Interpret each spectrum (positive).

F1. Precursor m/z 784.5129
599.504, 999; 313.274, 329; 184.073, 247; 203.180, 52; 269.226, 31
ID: [M+H]+ of PS 36:4, C42H74NO10P (rule-based lipid annotation). Only the total of carbons and double bonds is known. RT = 992 s.
Peak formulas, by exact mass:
  599.504 C39H67O4+
  313.274 C19H37O3+
  203.180 C15H23+

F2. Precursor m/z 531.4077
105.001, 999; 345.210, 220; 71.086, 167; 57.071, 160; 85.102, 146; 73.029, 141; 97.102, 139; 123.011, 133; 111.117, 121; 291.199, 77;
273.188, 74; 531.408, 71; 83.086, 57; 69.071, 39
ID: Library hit: CCCCCCCCCCCCOC(=O)CCSCCC(=O)OCCCCCCC(O)CCCCC; C30H58O5S; [M+H]+. Branching and double-bond position are not determined by this spectrum. (Organic acids and derivatives / Carboxylic acids and derivatives). RT = 994 s.
Peak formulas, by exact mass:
  531.408 C30H59O5S+ precursor
  345.210 C18H33O4S+
  291.199 C15H31O3S+
  273.188 C15H29O2S+
  123.011 C3H7O3S+
  111.117 C8H15+
  105.001 C3H5O2S+
  97.102 C7H13+
  85.102 C6H13+
  83.086 C6H11+
  73.029 C3H5O2+
  71.086 C5H11+

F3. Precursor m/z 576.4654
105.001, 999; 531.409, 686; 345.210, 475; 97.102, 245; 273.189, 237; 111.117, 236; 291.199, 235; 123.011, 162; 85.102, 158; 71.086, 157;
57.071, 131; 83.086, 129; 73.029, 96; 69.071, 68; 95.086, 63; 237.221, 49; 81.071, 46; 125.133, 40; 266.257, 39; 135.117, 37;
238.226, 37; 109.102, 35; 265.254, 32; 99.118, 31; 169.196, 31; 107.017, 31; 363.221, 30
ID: C32H66NO5S+; most likely C32H62O5S as [M+NH4]+. No structure assigned. Class: Carboxylic acids and derivatives. RT = 994 s.
Peak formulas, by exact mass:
  531.409 C30H59O5S+
  291.199 C15H31O3S+
  273.189 C15H29O2S+
  237.221 C16H29O+
  123.011 C3H7O3S+
  111.117 C8H15+
  105.001 C3H5O2S+
  97.102 C7H13+
  95.086 C7H11+
  85.102 C6H13+
  83.086 C6H11+
  81.071 C6H9+
  73.029 C3H5O2+
  71.086 C5H11+
  69.071 C5H9+
  57.071 C4H9+

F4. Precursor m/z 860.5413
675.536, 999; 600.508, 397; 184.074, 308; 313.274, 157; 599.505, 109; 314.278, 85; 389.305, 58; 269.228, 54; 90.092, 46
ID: Fragments are those of a phosphatidylserine. Mass fits PS 42:8, C48H78NO10P, as [M+H]+. Only the total of carbons and double bonds is known. RT = 994 s.
Peak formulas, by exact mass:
  675.536 C45H71O4+
  599.505 C39H67O4+
  389.305 C25H41O3+
  313.274 C19H37O3+
  269.228 C20H29+
  90.092 C4H12NO+

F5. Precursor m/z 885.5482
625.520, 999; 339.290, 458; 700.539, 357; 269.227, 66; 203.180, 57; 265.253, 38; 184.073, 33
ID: C47H82O13P+; most likely C47H81O13P as [M+H]+. No structure assigned. Class: Glycerophospholipids. RT = 995 s.
Peak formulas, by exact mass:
  339.290 C21H39O3+
  269.227 C20H29+
  203.180 C15H23+

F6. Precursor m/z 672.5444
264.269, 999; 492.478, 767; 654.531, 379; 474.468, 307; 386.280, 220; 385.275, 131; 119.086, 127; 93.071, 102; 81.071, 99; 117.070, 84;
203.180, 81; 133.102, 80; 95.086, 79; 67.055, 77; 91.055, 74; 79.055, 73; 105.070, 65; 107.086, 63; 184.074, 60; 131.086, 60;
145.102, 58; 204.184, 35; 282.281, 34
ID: Lipid: HexCer 18:1;O2/14:0 (C38H73NO8, [M+H]+). RT = 998 s.
Peak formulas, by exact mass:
  654.531 C38H72NO7+
  492.478 C32H62NO2+
  474.468 C32H60NO+
  264.269 C18H34N+
  203.180 C15H23+
  145.102 C11H13+
  133.102 C10H13+
  131.086 C10H11+
  119.086 C9H11+
  117.070 C9H9+
  107.086 C8H11+
  105.070 C8H9+
  95.086 C7H11+
  93.071 C7H9+
  91.055 C7H7+
  81.071 C6H9+
  79.055 C6H7+
  67.055 C5H7+

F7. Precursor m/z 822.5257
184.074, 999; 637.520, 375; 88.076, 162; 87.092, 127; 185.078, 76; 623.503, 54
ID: [M+H]+ of PS 39:6, C45H76NO10P (rule-based lipid annotation). RT = 1002 s.
Peak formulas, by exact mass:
  88.076 C4H10NO+

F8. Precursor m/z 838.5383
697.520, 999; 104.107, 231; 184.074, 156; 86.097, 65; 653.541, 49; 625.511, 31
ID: The ion is C49H77NO8P+. Class: Glycerophospholipids. RT = 1003 s.
Peak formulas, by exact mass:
  697.520 C47H69O4+
  104.107 C5H14NO+
  86.097 C5H12N+

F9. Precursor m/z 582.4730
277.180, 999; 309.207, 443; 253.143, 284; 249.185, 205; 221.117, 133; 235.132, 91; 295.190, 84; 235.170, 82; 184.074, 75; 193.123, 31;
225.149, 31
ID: The ion is C34H64NO6+. RT = 1006 s.
Peak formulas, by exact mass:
  309.207 C18H29O4+
  295.190 C17H27O4+
  277.180 C17H25O3+
  253.143 C14H21O4+
  249.185 C16H25O2+
  235.170 C15H23O2+
  221.117 C13H17O3+

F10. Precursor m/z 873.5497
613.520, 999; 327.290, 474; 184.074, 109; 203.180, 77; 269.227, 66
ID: Lipid PI 37:4 (C46H81O13P, [M+H]+); chains and positions are not fixed. RT = 1011 s.
Peak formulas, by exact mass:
  613.520 C40H69O4+
  327.290 C20H39O3+
  269.227 C20H29+
  203.180 C15H23+

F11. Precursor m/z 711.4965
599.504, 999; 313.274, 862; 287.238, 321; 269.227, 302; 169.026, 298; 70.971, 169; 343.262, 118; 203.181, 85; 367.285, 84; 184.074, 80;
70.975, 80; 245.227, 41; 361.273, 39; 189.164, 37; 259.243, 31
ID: C40H72O8P+; most likely C40H71O8P as [M+H]+. No structure assigned. Class: Glycerophospholipids. RT = 1013 s.
Peak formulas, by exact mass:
  599.504 C39H67O4+
  367.285 C22H39O4+
  343.262 C23H35O2+
  313.274 C19H37O3+
  287.238 C20H31O+
  269.227 C20H29+
  245.227 C18H29+
  169.026 C4H10O5P+
Candidates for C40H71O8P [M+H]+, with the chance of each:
  0.12 CCCCCC=CCC=CCC=CCC=CCCCC(=O)OC(COC(=O)CCCCCCCCCCCCCCC)COP(=O)(O)OC (in silico)
  0.03 CCCCCC=CCC=CCC=CCC=CCCCC(=O)OC(COC(=O)CCCCCCCCCCCCCCC)COP(=O)(O)CO
  0.85 other

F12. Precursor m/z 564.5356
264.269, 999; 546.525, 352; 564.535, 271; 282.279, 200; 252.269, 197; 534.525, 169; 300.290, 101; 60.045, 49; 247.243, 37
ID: Head-group and chain ions give ceramide: Cer 18:1;O2/18:1, C36H69NO3, [M+H]+. RT = 1013 s.
Peak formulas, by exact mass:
  564.535 C36H70NO3+ precursor
  546.525 C36H68NO2+
  534.525 C35H68NO2+
  300.290 C18H38NO2+
  282.279 C18H36NO+
  264.269 C18H34N+
  252.269 C17H34N+
  60.045 C2H6NO+

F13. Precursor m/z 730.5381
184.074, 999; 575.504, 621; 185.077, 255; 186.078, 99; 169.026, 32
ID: Level 3: PC 32:2 | C40H76NO8P | [M+H]+. Only the total of carbons and double bonds is known. RT = 1014 s.
Peak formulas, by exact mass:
  575.504 C37H67O4+

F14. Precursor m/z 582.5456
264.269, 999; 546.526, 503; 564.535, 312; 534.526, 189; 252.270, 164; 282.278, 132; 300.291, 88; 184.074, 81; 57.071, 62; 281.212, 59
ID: Lipid Cer 36:1;O3 (C36H71NO4, [M+H]+); chains and positions are not fixed. RT = 1014 s.
Peak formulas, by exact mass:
  564.535 C36H70NO3+
  546.526 C36H68NO2+
  534.526 C35H68NO2+
  300.291 C18H38NO2+
  282.278 C18H36NO+
  281.212 C17H29O3+
  264.269 C18H34N+
  252.270 C17H34N+
  57.071 C4H9+

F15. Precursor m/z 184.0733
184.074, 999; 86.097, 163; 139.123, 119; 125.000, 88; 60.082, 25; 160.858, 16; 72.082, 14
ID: The ion is C5H15NO4P+. Class: Organonitrogen compounds. RT = 1016 s.
Peak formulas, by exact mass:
  125.000 C2H6O4P+
  86.097 C5H12N+
  72.082 C4H10N+
  60.082 C3H10N+
Candidates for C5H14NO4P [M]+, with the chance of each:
  0.46 Phosphocholine, C[N+](C)(C)CCOP(=O)([O-])O
  0.54 other

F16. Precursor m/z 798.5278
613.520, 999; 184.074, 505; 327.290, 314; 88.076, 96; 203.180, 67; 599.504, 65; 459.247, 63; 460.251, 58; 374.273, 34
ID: Level 3: PS 37:4 | C43H76NO10P | [M+H]+. RT = 1019 s.
Peak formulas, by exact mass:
  613.520 C40H69O4+
  599.504 C39H67O4+
  327.290 C20H39O3+
  203.180 C15H23+
  88.076 C4H10NO+

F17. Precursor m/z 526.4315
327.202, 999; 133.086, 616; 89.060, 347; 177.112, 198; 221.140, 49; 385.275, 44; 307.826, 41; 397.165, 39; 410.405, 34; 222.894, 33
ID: C27H60NO8+; most likely C27H56O8 as [M+NH4]+. No structure assigned. Class: Organooxygen compounds. RT = 1020 s.
Peak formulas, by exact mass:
  327.202 C14H31O8+
Candidates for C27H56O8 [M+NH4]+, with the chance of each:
  0.19 CCCCCCCCCCCCCOCCOCCOCCOCCOCCOCCOCCO
  0.10 CCCCCCCCCCCC(C)OCCOCCOCCOCCOCCOCCOCCO (in silico)
  0.71 other

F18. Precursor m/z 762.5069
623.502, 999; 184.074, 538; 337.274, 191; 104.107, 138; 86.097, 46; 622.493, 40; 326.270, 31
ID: The ion is C43H73NO8P+. Class: Glycerophospholipids. RT = 1020 s.
Peak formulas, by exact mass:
  623.502 C41H67O4+
  337.274 C21H37O3+
  104.107 C5H14NO+
  86.097 C5H12N+

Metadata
Organism: Mus musculus
Mass spectrometer: Q Exactive
Genotype: wild type
Material: whole brain
Extract: chloroform lipid extract, 3x diluted
Title: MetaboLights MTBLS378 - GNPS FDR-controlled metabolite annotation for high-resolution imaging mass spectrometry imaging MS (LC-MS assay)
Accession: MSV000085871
